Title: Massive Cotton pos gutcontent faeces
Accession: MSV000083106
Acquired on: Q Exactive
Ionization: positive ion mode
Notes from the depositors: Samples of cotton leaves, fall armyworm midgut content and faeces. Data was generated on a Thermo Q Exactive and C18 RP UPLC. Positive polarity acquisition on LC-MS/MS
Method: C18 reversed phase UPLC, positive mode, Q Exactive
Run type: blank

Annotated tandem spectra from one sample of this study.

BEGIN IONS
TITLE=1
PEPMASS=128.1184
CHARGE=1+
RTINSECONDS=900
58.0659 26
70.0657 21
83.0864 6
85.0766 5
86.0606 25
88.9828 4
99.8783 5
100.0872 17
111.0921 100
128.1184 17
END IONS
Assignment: The ion is C6H14N3+.
Chance of each structure for C6H13N3 [M+H]+: 3-(3-aminopropylamino)propanenitrile, N#CCCNCCCN, p=0.10; (2-methyl-1,4,5,6-tetrahydropyrimidin-6-yl)methanamine, CC1=NCCC(CN)N1, p=0.06; none of these, p=0.84
Peak assignments: 128.1184 C6H14N3+ precursor; 111.0921 C6H11N2+; 100.0872 C4H10N3+; 85.0766 C4H9N2+; 70.0657 C4H8N+; 58.0659 C3H8N+

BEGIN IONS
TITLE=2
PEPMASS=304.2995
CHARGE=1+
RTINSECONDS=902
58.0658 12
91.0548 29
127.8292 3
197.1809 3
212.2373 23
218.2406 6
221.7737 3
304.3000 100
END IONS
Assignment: [M]+ of C21H38N: Benzododecinium, CCCCCCCCCCCC[N+](C)(C)Cc1ccccc1, or an isomer much like it. Class: Benzene and substituted derivatives.
Chance of each structure for C21H38N [M]+: Benzododecinium, CCCCCCCCCCCC[N+](C)(C)Cc1ccccc1, p=0.94; none of these, p=0.06
Peak assignments: 304.3000 C21H38N+ precursor; 212.2373 C14H30N+; 91.0548 C7H7+; 58.0658 C3H8N+

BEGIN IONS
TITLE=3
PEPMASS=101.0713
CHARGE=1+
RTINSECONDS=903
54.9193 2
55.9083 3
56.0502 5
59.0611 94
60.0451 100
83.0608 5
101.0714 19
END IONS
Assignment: The ion is C4H9N2O+. Class: Carboxylic acids and derivatives.
Peak assignments: 101.0714 C4H9N2O+ precursor; 83.0608 C4H7N2+; 60.0451 C2H6NO+; 59.0611 C2H7N2+; 56.0502 C3H6N+

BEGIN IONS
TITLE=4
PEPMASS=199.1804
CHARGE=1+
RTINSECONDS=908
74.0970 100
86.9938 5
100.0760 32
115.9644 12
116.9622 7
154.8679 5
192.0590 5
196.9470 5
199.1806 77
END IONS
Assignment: Likely formula C11H22N2O ([M+H]+, ion C11H23N2O+). Class: Organic carbonic acids and derivatives.
Chance of each structure for C11H22N2O [M+H]+: 3-cyclohexyl-1,1-diethylurea, CCN(CC)C(=O)NC1CCCCC1, p=0.19; none of these, p=0.81
Peak assignments: 199.1806 C11H23N2O+ precursor; 100.0760 C5H10NO+; 74.0970 C4H12N+

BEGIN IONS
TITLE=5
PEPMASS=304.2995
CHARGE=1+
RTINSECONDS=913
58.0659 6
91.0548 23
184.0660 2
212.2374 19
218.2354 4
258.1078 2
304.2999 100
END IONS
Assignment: [M]+ of C21H38N: Benzododecinium, CCCCCCCCCCCC[N+](C)(C)Cc1ccccc1, or an isomer much like it. Class: Benzene and substituted derivatives.
Chance of each structure for C21H38N [M]+: Benzododecinium, CCCCCCCCCCCC[N+](C)(C)Cc1ccccc1, p=0.95; none of these, p=0.05
Peak assignments: 304.2999 C21H38N+ precursor; 212.2374 C14H30N+; 91.0548 C7H7+; 58.0659 C3H8N+

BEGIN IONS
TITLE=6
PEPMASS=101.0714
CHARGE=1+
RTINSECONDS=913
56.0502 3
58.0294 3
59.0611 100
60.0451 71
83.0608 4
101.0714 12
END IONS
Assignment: The ion is C4H9N2O+.
Peak assignments: 101.0714 C4H9N2O+ precursor; 83.0608 C4H7N2+; 60.0451 C2H6NO+; 59.0611 C2H7N2+

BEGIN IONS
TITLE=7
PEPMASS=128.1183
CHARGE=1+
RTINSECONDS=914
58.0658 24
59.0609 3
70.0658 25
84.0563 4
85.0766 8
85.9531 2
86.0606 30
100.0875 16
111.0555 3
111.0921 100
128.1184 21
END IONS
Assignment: The ion is C6H14N3+.
Chance of each structure for C6H13N3 [M+H]+: 3-(3-aminopropylamino)propanenitrile, N#CCCNCCCN, p=0.10; (2-methyl-1,4,5,6-tetrahydropyrimidin-6-yl)methanamine, CC1=NCCC(CN)N1, p=0.06; none of these, p=0.84
Peak assignments: 128.1184 C6H14N3+ precursor; 111.0921 C6H11N2+; 100.0875 C4H10N3+; 85.0766 C4H9N2+; 84.0563 C3H6N3+; 70.0658 C4H8N+; 58.0658 C3H8N+

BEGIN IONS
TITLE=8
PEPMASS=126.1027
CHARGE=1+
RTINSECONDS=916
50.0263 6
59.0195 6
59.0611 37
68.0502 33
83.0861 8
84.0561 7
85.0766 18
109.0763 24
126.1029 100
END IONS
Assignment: The ion is C6H12N3+.
Peak assignments: 126.1029 C6H12N3+ precursor; 109.0763 C6H9N2+; 85.0766 C4H9N2+; 84.0561 C3H6N3+; 68.0502 C4H6N+; 59.0611 C2H7N2+

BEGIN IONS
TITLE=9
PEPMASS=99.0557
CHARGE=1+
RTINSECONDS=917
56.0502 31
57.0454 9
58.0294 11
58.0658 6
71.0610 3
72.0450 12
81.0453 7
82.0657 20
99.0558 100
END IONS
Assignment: The ion is C4H7N2O+.
Peak assignments: 99.0558 C4H7N2O+ precursor; 81.0453 C4H5N2+; 72.0450 C3H6NO+; 71.0610 C3H7N2+; 58.0294 C2H4NO+; 57.0454 C2H5N2+; 56.0502 C3H6N+

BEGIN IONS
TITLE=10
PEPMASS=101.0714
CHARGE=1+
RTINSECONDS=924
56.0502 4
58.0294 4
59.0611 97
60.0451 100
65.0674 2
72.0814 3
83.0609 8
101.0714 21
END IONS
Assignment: The ion is C4H9N2O+.
Peak assignments: 101.0714 C4H9N2O+ precursor; 83.0609 C4H7N2+; 60.0451 C2H6NO+; 59.0611 C2H7N2+; 58.0294 C2H4NO+

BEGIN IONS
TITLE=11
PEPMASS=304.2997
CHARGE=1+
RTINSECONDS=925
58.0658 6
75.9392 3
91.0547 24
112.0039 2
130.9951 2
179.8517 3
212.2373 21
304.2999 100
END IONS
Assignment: [M]+ of C21H38N: Benzododecinium, CCCCCCCCCCCC[N+](C)(C)Cc1ccccc1, or an isomer much like it. Class: Benzene and substituted derivatives.
Chance of each structure for C21H38N [M]+: Benzododecinium, CCCCCCCCCCCC[N+](C)(C)Cc1ccccc1, p=0.94; none of these, p=0.06
Peak assignments: 304.2999 C21H38N+ precursor; 212.2373 C14H30N+; 91.0547 C7H7+; 58.0658 C3H8N+

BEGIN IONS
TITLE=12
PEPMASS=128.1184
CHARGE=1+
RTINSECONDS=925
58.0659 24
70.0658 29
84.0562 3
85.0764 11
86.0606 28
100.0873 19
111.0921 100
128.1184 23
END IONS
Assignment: The ion is C6H14N3+.
Chance of each structure for C6H13N3 [M+H]+: 3-(3-aminopropylamino)propanenitrile, N#CCCNCCCN, p=0.10; (2-methyl-1,4,5,6-tetrahydropyrimidin-6-yl)methanamine, CC1=NCCC(CN)N1, p=0.06; none of these, p=0.84
Peak assignments: 128.1184 C6H14N3+ precursor; 111.0921 C6H11N2+; 100.0873 C4H10N3+; 85.0764 C4H9N2+; 70.0658 C4H8N+; 58.0659 C3H8N+

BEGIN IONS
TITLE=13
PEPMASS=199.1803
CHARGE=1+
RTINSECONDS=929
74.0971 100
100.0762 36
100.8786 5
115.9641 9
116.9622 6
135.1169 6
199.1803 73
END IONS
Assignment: Likely formula C11H22N2O ([M+H]+, ion C11H23N2O+). Class: Organic carbonic acids and derivatives.
Chance of each structure for C11H22N2O [M+H]+: 3-cyclohexyl-1,1-diethylurea, CCN(CC)C(=O)NC1CCCCC1, p=0.20; none of these, p=0.80
Peak assignments: 199.1803 C11H23N2O+ precursor; 135.1169 C10H15+; 100.0762 C5H10NO+; 74.0971 C4H12N+

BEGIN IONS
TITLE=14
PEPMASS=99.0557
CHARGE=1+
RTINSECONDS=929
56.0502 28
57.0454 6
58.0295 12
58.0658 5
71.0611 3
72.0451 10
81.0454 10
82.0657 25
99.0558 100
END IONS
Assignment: The ion is C4H7N2O+.
Peak assignments: 99.0558 C4H7N2O+ precursor; 81.0454 C4H5N2+; 72.0451 C3H6NO+; 71.0611 C3H7N2+; 58.0295 C2H4NO+; 57.0454 C2H5N2+; 56.0502 C3H6N+

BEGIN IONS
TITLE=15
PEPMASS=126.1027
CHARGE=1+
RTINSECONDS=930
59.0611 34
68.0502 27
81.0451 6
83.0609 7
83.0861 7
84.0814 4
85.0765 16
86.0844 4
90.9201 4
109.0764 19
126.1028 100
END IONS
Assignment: The ion is C6H12N3+.
Peak assignments: 126.1028 C6H12N3+ precursor; 109.0764 C6H9N2+; 85.0765 C4H9N2+; 84.0814 C5H10N+; 83.0609 C4H7N2+; 81.0451 C4H5N2+; 68.0502 C4H6N+; 59.0611 C2H7N2+

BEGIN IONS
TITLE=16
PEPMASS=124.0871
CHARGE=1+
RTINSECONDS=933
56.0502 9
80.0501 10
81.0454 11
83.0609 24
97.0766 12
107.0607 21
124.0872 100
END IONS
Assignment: The ion is C6H10N3+.
Peak assignments: 124.0872 C6H10N3+ precursor; 107.0607 C6H7N2+; 97.0766 C5H9N2+; 83.0609 C4H7N2+; 81.0454 C4H5N2+; 80.0501 C5H6N+; 56.0502 C3H6N+

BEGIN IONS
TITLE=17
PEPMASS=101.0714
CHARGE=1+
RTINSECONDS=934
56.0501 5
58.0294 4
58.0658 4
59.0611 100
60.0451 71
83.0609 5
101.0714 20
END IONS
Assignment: The ion is C4H9N2O+.
Peak assignments: 101.0714 C4H9N2O+ precursor; 83.0609 C4H7N2+; 60.0451 C2H6NO+; 59.0611 C2H7N2+; 58.0294 C2H4NO+; 56.0501 C3H6N+

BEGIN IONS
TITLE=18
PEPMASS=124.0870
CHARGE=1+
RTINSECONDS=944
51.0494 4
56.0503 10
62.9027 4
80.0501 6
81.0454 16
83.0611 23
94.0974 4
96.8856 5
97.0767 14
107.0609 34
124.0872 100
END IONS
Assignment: The ion is C6H10N3+.
Peak assignments: 124.0872 C6H10N3+ precursor; 107.0609 C6H7N2+; 97.0767 C5H9N2+; 83.0611 C4H7N2+; 81.0454 C4H5N2+; 80.0501 C5H6N+; 56.0503 C3H6N+

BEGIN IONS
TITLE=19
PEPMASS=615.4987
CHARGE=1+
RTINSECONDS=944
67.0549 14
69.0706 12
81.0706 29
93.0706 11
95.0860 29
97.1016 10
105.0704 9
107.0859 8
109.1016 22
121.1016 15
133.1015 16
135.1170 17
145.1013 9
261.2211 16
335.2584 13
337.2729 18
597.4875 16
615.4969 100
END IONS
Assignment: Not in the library, but it fragments like DG 36:6 offset by +2.0157 = +H2. Formula C39H66O5, [M+H]+. The scaffold is a hypothesis.
Peak assignments: 615.4969 C39H67O5+ precursor; 335.2584 C21H35O3+; 145.1013 C11H13+; 135.1170 C10H15+; 133.1015 C10H13+; 121.1016 C9H13+; 109.1016 C8H13+; 107.0859 C8H11+; 105.0704 C8H9+; 97.1016 C7H13+; 95.0860 C7H11+; 93.0706 C7H9+; 81.0706 C6H9+; 69.0706 C5H9+; 67.0549 C5H7+

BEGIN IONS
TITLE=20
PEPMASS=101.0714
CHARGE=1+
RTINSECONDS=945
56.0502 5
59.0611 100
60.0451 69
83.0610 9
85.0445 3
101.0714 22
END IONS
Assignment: The ion is C4H9N2O+.
Peak assignments: 101.0714 C4H9N2O+ precursor; 83.0610 C4H7N2+; 60.0451 C2H6NO+; 59.0611 C2H7N2+; 56.0502 C3H6N+

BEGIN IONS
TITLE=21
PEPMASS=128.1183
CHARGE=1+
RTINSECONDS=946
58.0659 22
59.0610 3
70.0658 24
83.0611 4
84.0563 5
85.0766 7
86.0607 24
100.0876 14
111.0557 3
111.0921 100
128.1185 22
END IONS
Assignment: The ion is C6H14N3+.
Chance of each structure for C6H13N3 [M+H]+: 3-(3-aminopropylamino)propanenitrile, N#CCCNCCCN, p=0.10; (2-methyl-1,4,5,6-tetrahydropyrimidin-6-yl)methanamine, CC1=NCCC(CN)N1, p=0.06; none of these, p=0.84
Peak assignments: 128.1185 C6H14N3+ precursor; 111.0921 C6H11N2+; 100.0876 C4H10N3+; 85.0766 C4H9N2+; 84.0563 C3H6N3+; 70.0658 C4H8N+; 58.0659 C3H8N+

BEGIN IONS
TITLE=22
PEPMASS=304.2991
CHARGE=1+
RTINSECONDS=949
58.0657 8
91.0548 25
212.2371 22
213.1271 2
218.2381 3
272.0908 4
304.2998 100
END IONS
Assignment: [M]+ of C21H38N: Benzododecinium, CCCCCCCCCCCC[N+](C)(C)Cc1ccccc1, or an isomer much like it. Class: Benzene and substituted derivatives.
Chance of each structure for C21H38N [M]+: Benzododecinium, CCCCCCCCCCCC[N+](C)(C)Cc1ccccc1, p=0.95; none of these, p=0.05
Peak assignments: 304.2998 C21H38N+ precursor; 212.2371 C14H30N+; 91.0548 C7H7+; 58.0657 C3H8N+

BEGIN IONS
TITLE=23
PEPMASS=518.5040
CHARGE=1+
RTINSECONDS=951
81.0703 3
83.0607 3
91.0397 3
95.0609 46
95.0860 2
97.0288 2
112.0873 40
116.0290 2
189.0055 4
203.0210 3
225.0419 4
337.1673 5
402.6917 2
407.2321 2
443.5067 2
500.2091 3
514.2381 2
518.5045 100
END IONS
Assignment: Likely formula C33H63N3O ([M+H]+, ion C33H64N3O+). Class: Fatty Acyls.
Chance of each structure for C33H63N3O [M+H]+: CCCCCCCCCCCCCCCCCCCCCCCCCCCC(=O)NCCc1c[nH]cn1, p=0.34; none of these, p=0.66
Peak assignments: 518.5045 C33H64N3O+ precursor; 112.0873 C5H10N3+; 95.0860 C7H11+; 95.0609 C5H7N2+; 83.0607 C4H7N2+; 81.0703 C6H9+

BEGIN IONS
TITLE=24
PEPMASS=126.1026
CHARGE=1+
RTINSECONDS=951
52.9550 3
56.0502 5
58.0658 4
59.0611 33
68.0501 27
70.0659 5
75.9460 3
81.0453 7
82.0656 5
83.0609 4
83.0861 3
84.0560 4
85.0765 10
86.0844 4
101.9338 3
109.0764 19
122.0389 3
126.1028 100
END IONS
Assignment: The ion is C6H12N3+.
Peak assignments: 126.1028 C6H12N3+ precursor; 109.0764 C6H9N2+; 85.0765 C4H9N2+; 84.0560 C3H6N3+; 83.0609 C4H7N2+; 82.0656 C5H8N+; 81.0453 C4H5N2+; 70.0659 C4H8N+; 68.0501 C4H6N+; 59.0611 C2H7N2+; 58.0658 C3H8N+; 56.0502 C3H6N+

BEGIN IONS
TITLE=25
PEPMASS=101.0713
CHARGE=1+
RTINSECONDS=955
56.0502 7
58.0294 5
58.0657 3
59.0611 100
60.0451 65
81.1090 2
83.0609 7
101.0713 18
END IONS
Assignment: The ion is C4H9N2O+.
Peak assignments: 101.0713 C4H9N2O+ precursor; 83.0609 C4H7N2+; 60.0451 C2H6NO+; 59.0611 C2H7N2+; 58.0294 C2H4NO+; 56.0502 C3H6N+

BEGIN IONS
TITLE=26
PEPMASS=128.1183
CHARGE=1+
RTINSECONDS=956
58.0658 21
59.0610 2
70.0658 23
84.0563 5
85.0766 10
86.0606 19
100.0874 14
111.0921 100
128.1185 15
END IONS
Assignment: The ion is C6H14N3+.
Chance of each structure for C6H13N3 [M+H]+: 3-(3-aminopropylamino)propanenitrile, N#CCCNCCCN, p=0.10; (2-methyl-1,4,5,6-tetrahydropyrimidin-6-yl)methanamine, CC1=NCCC(CN)N1, p=0.06; none of these, p=0.84
Peak assignments: 128.1185 C6H14N3+ precursor; 111.0921 C6H11N2+; 100.0874 C4H10N3+; 85.0766 C4H9N2+; 84.0563 C3H6N3+; 70.0658 C4H8N+; 58.0658 C3H8N+

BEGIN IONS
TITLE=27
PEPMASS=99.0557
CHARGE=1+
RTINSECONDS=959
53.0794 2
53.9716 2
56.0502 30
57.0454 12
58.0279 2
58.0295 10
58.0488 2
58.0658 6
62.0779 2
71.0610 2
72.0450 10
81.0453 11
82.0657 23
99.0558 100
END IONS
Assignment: The ion is C4H7N2O+.
Peak assignments: 99.0558 C4H7N2O+ precursor; 81.0453 C4H5N2+; 72.0450 C3H6NO+; 71.0610 C3H7N2+; 58.0295 C2H4NO+; 57.0454 C2H5N2+; 56.0502 C3H6N+

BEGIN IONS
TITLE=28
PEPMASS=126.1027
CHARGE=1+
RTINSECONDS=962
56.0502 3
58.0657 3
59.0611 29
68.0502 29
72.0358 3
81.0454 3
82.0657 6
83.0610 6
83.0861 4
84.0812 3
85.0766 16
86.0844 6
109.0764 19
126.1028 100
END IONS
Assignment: The ion is C6H12N3+.
Peak assignments: 126.1028 C6H12N3+ precursor; 109.0764 C6H9N2+; 85.0766 C4H9N2+; 84.0812 C5H10N+; 83.0610 C4H7N2+; 82.0657 C5H8N+; 81.0454 C4H5N2+; 68.0502 C4H6N+; 59.0611 C2H7N2+; 58.0657 C3H8N+; 56.0502 C3H6N+

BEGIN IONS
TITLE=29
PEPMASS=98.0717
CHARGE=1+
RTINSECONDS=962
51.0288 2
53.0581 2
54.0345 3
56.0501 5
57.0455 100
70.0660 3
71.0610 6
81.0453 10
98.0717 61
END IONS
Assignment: The ion is C4H8N3+.
Peak assignments: 98.0717 C4H8N3+ precursor; 81.0453 C4H5N2+; 71.0610 C3H7N2+; 57.0455 C2H5N2+; 56.0501 C3H6N+
